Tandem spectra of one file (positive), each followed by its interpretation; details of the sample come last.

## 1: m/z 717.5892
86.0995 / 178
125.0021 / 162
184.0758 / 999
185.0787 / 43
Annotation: Fragments are those of a sphingomyelin. Mass fits SM 35:1;O2, C40H81N2O6P, as [M+H]+. Elutes at 5.4 min.

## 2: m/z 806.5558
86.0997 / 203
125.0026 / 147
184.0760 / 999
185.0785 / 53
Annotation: The ion is C42H81NO11P+. Likely class: Glycerophospholipids. Confidence 0.96. Elutes at 4.2 min.

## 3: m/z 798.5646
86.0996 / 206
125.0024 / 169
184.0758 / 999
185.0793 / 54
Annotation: Lipid PC 36:4;O (C44H80NO9P, [M+H]+); chains and positions are not fixed. Confidence 0.96. Elutes at 4.8 min.

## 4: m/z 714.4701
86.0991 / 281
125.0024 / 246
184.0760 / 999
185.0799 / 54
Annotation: The ion is C38H69NO9P+. Likely class: Glycerophospholipids. Confidence 0.90. Elutes at 3.9 min.

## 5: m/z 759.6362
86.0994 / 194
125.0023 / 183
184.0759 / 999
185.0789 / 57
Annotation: SM 38:1;O2, C43H87N2O6P, [M+H]+; sphingomyelin by its class-specific fragments. Elutes at 4.0 min.

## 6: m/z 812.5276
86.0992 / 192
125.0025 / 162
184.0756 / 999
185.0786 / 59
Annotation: Precursor ion composition C47H75NO8P+; no structure assigned. Elutes at 4.2 min.

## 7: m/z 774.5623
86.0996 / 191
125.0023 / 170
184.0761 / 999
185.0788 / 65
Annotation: The ion is C42H81NO9P+. Likely class: Glycerophospholipids. Confidence 0.95. Elutes at 4.5 min.

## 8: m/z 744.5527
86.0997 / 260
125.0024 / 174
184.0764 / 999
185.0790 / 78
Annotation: Ion C41H79NO8P+, likely [M+H]+ of C41H78NO8P; structure open. Likely class: Glycerophospholipids. Confidence 0.97. Elutes at 5.4 min.

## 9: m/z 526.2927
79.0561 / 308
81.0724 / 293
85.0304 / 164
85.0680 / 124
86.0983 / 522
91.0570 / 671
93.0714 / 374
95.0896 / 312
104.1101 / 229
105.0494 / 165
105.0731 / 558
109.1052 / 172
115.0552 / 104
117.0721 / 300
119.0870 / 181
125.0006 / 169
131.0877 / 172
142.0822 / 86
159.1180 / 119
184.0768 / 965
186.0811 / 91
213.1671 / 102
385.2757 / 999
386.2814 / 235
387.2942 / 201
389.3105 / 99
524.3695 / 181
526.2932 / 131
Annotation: The ion is C27H45NO7P+. Likely class: Glycerophospholipids. Confidence 0.99. Elutes at 4.7 min.
Peaks: 526.2932 C27H45NO7P+ precursor | 385.2757 C25H37O3+ loss of C2H8NO4P | 159.1180 C12H15+ | 119.0870 C9H11+ | 115.0552 C9H7+ | 93.0714 C7H9+ | 79.0561 C6H7+

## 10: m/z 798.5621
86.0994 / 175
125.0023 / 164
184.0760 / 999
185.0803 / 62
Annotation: Lipid PC 36:4;O (C44H80NO9P, [M+H]+); chains and positions are not fixed. Confidence 0.96. Elutes at 4.4 min.

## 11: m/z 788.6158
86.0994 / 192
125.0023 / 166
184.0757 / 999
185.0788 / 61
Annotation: PC 36:1, C44H86NO8P, [M+H]+; phosphatidylcholine by its class-specific fragments. Elutes at 4.1 min.

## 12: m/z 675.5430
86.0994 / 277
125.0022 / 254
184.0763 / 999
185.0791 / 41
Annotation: The ion is C37H76N2O6P+. Confidence 1.00. Elutes at 4.6 min.

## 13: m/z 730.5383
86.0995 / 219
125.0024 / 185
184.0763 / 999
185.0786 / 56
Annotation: The ion is C40H77NO8P+. Likely class: Glycerophospholipids. Confidence 1.00. Elutes at 5.3 min.

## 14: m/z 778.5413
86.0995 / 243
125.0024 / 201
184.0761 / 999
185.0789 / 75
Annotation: Level 3: PC 36:6 | C44H76NO8P | [M+H]+. Elutes at 5.0 min.

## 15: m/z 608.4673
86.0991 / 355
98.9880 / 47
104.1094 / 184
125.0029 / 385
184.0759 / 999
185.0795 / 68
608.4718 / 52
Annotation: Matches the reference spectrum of LPC 24:0: C32H66NO7P, ion [M+H]+. Branching and the place of the chain on the backbone are not determined. Class: lysophosphatidylcholine. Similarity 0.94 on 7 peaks. Elutes at 4.5 min.

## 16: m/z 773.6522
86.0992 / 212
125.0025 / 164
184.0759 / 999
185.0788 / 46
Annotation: Fragments are those of a sphingomyelin. Mass fits SM 39:1;O2, C44H89N2O6P, as [M+H]+. Elutes at 5.2 min.

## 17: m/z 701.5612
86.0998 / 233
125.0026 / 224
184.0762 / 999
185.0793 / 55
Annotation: Lipid SM 34:2;O2 (C39H77N2O6P, [M+H]+); chains and positions are not fixed. Confidence 0.98. Elutes at 4.6 min.

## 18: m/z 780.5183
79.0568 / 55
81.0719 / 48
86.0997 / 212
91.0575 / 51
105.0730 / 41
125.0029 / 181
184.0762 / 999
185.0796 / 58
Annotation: Unknown. Elutes at 4.7 min.

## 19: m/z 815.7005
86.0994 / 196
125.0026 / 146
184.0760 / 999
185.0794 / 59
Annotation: Level 3: SM 42:1;O2 | C47H95N2O6P | [M+H]+. Elutes at 5.2 min.

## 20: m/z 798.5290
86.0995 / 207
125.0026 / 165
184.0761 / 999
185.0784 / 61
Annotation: No annotation. Elutes at 4.3 min.

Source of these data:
Organism or sample type: Mus musculus
Instrument: maXis
Study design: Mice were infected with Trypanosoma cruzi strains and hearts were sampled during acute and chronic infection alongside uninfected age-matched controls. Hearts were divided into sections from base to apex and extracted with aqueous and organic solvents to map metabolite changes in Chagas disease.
Material: heart tissue
Health: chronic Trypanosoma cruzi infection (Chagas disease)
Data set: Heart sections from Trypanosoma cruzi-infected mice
